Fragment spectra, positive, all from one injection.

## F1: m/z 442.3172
69.0702/34 C5H9+
81.0701/55 C6H9+
83.0857/43 C6H11+
93.0699/33 C7H9+
95.0857/64 C7H11+
101.0710/56
105.0699/30 C8H9+
107.0856/50 C8H11+
109.1012/58 C8H13+
119.0856/33 C9H11+
121.1013/39 C9H13+
126.0913/40
133.1014/33 C10H13+
145.1013/35 C11H13+
147.1170/48 C11H15+
157.1014/34 C12H13+
159.1171/44 C12H15+
211.1477/30 C16H19+
353.2482/77 C24H33O2+ (loss of H11NO4)
371.2586/58 C24H35O3+ (loss of H9NO3)
389.2696/100 C24H37O4+ (loss of 2 H2O + NH3)
425.3113/45 C24H43NO5+•
Result: Best ion formula, uncertain: C24H44NO6+. Estimated probability 0.85. Retention time: 230 s.

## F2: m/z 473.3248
69.0701/11 C5H9+
81.0701/15 C6H9+
85.0650/11 C5H9O+
93.0702/11 C7H9+
95.0856/18 C7H11+
105.0700/9 C8H9+
107.0858/15 C8H11+
109.1012/24 C8H13+
121.1009/15 C9H13+
123.1168/10 C9H15+
127.1121/10 C8H15O+
133.1012/14 C10H13+
145.1014/10 C11H13+
147.1168/13 C11H15+
149.0963/9 C10H13O+
159.1171/18 C12H15+
180.1022/9
431.2783/13 C24H40NaO5+ (loss of C3H6)
433.1906/13
437.3094/10
455.3169/10
473.3252/100 precursor
Result: Ion formula C27H46NaO5+; adduct and structure open. This ion alone may not settle the call. Estimated probability 0.95. Retention time: 232 s.

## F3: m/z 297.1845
67.0546/8 C5H7+
81.0700/13 C6H9+
95.0856/9 C7H11+
111.0440/8 C6H7O2+
113.0597/6 C6H9O2+
121.1012/6 C9H13+
123.1168/5 C9H15+
131.0854/5 C10H11+
143.0857/5 C11H11+
147.1168/9 C11H15+
167.0856/7 C13H11+
173.1325/19 C13H17+
181.1010/6 C14H13+
187.1481/7 C14H19+
197.1326/6 C15H17+
209.1325/100 C16H17+ (loss of C4H8O2)
210.1359/19
237.1277/7 C17H17O+ (loss of C3H8O)
251.1794/82 C19H23+ (loss of CH2O2)
252.1825/18
279.2315/8
297.1842/62 precursor
Result: Ion formula C20H25O2+; adduct and structure open. Possibly formed in the source. Estimated probability 1.00. Retention time: 233 s.

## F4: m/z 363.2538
81.0701/9 C6H9+
95.0855/9 C7H11+
105.0699/13 C8H9+
107.0855/12 C8H11+
121.1012/14 C9H13+
131.0856/8 C10H11+
133.1012/15 C10H13+
145.1013/12 C11H13+
147.1168/14 C11H15+
159.1169/38 C12H15+
161.1326/13 C12H17+
173.1325/11 C13H17+
185.1324/9 C14H17+
253.1949/44 C19H25+
254.1989/11
271.2053/21 C19H27O+ (loss of C3H8O3)
281.2261/10 C21H29+ (loss of CH6O4)
309.2207/11 C22H29O+ (loss of 3 H2O)
327.2317/55 C22H31O2+ (loss of 2 H2O)
328.2350/14
345.2427/100 C22H33O3+ (loss of H2O)
346.2458/26
Result: Ion formula C22H35O4+; adduct and structure open. Likely class: Steroids and steroid derivatives. Estimated probability 1.00. Retention time: 236 s.

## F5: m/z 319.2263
95.0856/23 C7H11+
109.1012/23 C8H13+
121.1012/35 C9H13+
123.1168/19 C9H15+
131.0856/16 C10H11+
139.1118/32 C9H15O+
145.1012/17 C11H13+
147.1168/21 C11H15+
173.1326/28 C13H17+
191.1431/19 C13H19O+
213.1638/20 C16H21+
227.1795/23 C17H23+ (loss of C3H8O3)
231.1743/19 C16H23O+ (loss of C4H8O2)
255.2107/94 C19H27+ (loss of CH2O2 + H2O)
256.2139/21
273.2209/100 C19H29O+ (loss of CH2O2)
274.2244/25
277.1794/66 C17H25O3+ (loss of C3H6)
278.1829/17
301.2155/74 C20H29O2+ (loss of H2O)
302.2187/19
319.2263/70 precursor
Result: Ion formula C20H31O3+; adduct and structure open. Likely class: Prenol lipids. Estimated probability 1.00. Retention time: 237 s.

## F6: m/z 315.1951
59.0496/10 C3H7O+
81.0701/9 C6H9+
95.0855/12 C7H11+
109.1012/6 C8H13+
131.0856/7 C10H11+
145.1013/7 C11H13+
149.0961/6 C10H13O+
157.1012/11 C12H13+
175.1117/10 C12H15O+
183.1168/6 C14H15+
195.1169/27 C15H15+
209.1327/11 C16H17+
211.1481/18 C16H19+
213.1272/6 C15H17O+
227.1431/7 C16H19O+ (loss of C4H8O2)
251.1793/61 C19H23+ (loss of CH2O2 + H2O)
252.1829/14
269.1897/100 C19H25O+ (loss of CH2O2)
270.1931/23
297.1843/90 C20H25O2+ (loss of H2O)
298.1875/24
315.1953/48 precursor
Result: Ion formula C20H27O3+; adduct and structure open. Estimated probability 1.00. Retention time: 237 s.

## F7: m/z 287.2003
69.0703/17 C5H9+
81.0701/23 C6H9+
95.0856/27 C7H11+
107.0855/20 C8H11+
109.1012/40 C8H13+
119.0856/18 C9H11+
121.1016/14 C9H13+
133.1012/17 C10H13+
135.1168/14 C10H15+
145.1009/14 C11H13+
147.1168/14 C11H15+
157.1019/13 C12H13+
159.1169/19 C12H15+
161.1326/18 C12H17+
171.1171/18 C13H15+
173.1323/25 C13H17+
185.1324/17 C14H17+
199.1481/13 C15H19+ (loss of C4H8O2)
201.1273/41 C14H17O+ (loss of C5H10O)
241.1951/43 C18H25+ (loss of CH2O2)
269.1898/33 C19H25O+ (loss of H2O)
287.2004/100 precursor
Result: Ion formula C19H27O2+; adduct and structure open. Estimated probability 1.00. Retention time: 240 s.

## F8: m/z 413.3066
69.0703/24 C5H9+
81.0701/52 C6H9+
93.0700/33 C7H9+
95.0855/52 C7H11+
105.0700/26 C8H9+
107.0855/48 C8H11+
109.1013/54 C8H13+
119.0858/26 C9H11+
121.1013/38 C9H13+
131.0855/22 C10H11+
133.1011/29 C10H13+
135.1166/31 C10H15+
145.1013/41 C11H13+
147.1171/31 C11H15+
159.1170/56 C12H15+
161.1329/30 C12H17+
199.1485/24 C15H19+
213.1637/26 C16H21+
355.2641/24 C24H35O2+ (loss of C3H6O)
373.1989/40
395.2951/36 C27H39O2+ (loss of H2O)
413.3072/100 precursor
Result: Ion formula C27H41O3+; adduct and structure open. Likely class: Steroids and steroid derivatives. Possibly formed in the source. Estimated probability 1.00. Retention time: 244 s.

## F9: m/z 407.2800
81.0700/23 C6H9+
93.0699/16 C7H9+
95.0856/37 C7H11+
107.0854/25 C8H11+
109.1011/23 C8H13+
119.0855/19 C9H11+
121.1012/22 C9H13+
133.1013/16 C10H13+
135.1167/18 C10H15+
145.1012/23 C11H13+
147.1170/17 C11H15+
149.0962/62 C10H13O+
157.1010/25 C12H13+
159.1171/22 C12H15+
335.2366/32 C24H31O+ (loss of H8O4)
353.2474/73 C24H33O2+ (loss of 3 H2O)
354.2517/27
355.2637/27
371.2582/100 C24H35O3+ (loss of 2 H2O)
372.2591/25
389.2691/94 C24H37O4+ (loss of H2O)
390.2720/25
Result: Ion formula C24H39O5+; adduct and structure open. Likely class: Steroids and steroid derivatives. Estimated probability 0.98. Retention time: 245 s.

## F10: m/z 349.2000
81.0701/19 C6H9+
95.0855/20 C7H11+
107.0856/15 C8H11+
109.1013/25 C8H13+
119.0854/15 C9H11+
121.1011/18 C9H13+
133.1011/19 C10H13+
149.0961/61 C10H13O+
159.1174/17 C12H15+
211.1483/22 C16H19+
251.1793/20 C19H23+ (loss of CH6O5)
257.1897/36 C18H25O+ (loss of C2H4O4)
267.1731/21 C19H23O+ (loss of CH6O4)
269.1894/30 C19H25O+ (loss of CH4O4)
285.1842/70 C19H25O2+ (loss of CH2O2 + H2O)
286.1857/17
303.1956/64 C19H27O3+ (loss of CH2O2)
313.1785/16 C20H25O3+ (loss of 2 H2O)
313.2156/25
315.1946/16
331.1909/64 C20H27O4+ (loss of H2O)
349.2001/100 precursor
Result: Likely formula C20H28O5 ([M+H]+, ion C20H29O5+). Estimated probability 0.89. Retention time: 246 s.
Possible structures for C20H28O5 [M+H]+ (probability): 0.46 Gibberellin A14, C=C1CC23CC1CCC2C1(C)CCC(O)C(C)(C(=O)O)C1C3C(=O)O | 0.54 none of these

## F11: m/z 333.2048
107.0857/27 C8H11+
109.1013/18 C8H13+
121.1010/24 C9H13+
133.1012/43 C10H13+
147.1169/24 C11H15+
153.0910/25
159.1170/21 C12H15+
193.1223/19 C12H17O2+
209.1328/20
211.1482/25 C16H19+
213.1277/20
241.1950/30 C18H25+ (loss of C2H4O4)
251.1795/45 C19H23+ (loss of CH6O4)
269.1897/82 C19H25O+ (loss of CH2O2 + H2O)
270.1930/18
271.2056/18 C19H27O+ (loss of CH2O3)
287.2001/94 C19H27O2+ (loss of CH2O2)
288.2034/25
297.1846/28 C20H25O2+ (loss of 2 H2O)
315.1955/43 C20H27O3+ (loss of H2O)
317.2108/18
333.2057/100 precursor
Result: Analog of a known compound (C=CC1(C)CC(O)C2(CCC3C(C)(C(=O)O)CCCC3(C)C2=O)C1); mass difference -2.0157, -H2. Formula C20H28O4, [M+H]+. The formula is firmer than the structure. Retention time: 249 s.

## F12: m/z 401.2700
81.0700/43 C6H9+
93.0700/33 C7H9+
95.0856/46 C7H11+
101.0597/37 C5H9O2+
105.0696/33 C8H9+
107.0856/51 C8H11+
109.1011/46 C8H13+
119.0856/45 C9H11+
121.1014/46 C9H13+
133.1012/38 C10H13+
135.1168/32 C10H15+
145.1012/54 C11H13+
147.1168/100 C11H15+
157.1011/30 C12H13+
159.1172/60 C12H15+
161.1326/41 C12H17+
165.1270/52
171.1166/28
173.1324/41 C13H17+
355.2641/27 C24H35O2+ (loss of CH2O2)
365.2480/48 C25H33O2+ (loss of 2 H2O)
383.2582/75 C25H35O3+ (loss of H2O)
Result: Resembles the [M+H-2H2O]+ spectrum of Muricholic acid (CC(CCC(=O)O)C1CCC2C3C(O)C(O)C4CC(O)CCC4(C)C3CCC12C, m/z 373.2737); the precursor differs by +CO. Ion formula C25H37O4+. The formula is firmer than the structure. Retention time: 249 s.

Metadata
Source: Rattus norvegicus
MS platform: Q Exactive
Preparation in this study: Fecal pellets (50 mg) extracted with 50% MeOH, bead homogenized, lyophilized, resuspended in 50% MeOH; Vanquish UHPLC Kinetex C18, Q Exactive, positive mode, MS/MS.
Material: feces
Data set: ONR RatStudy
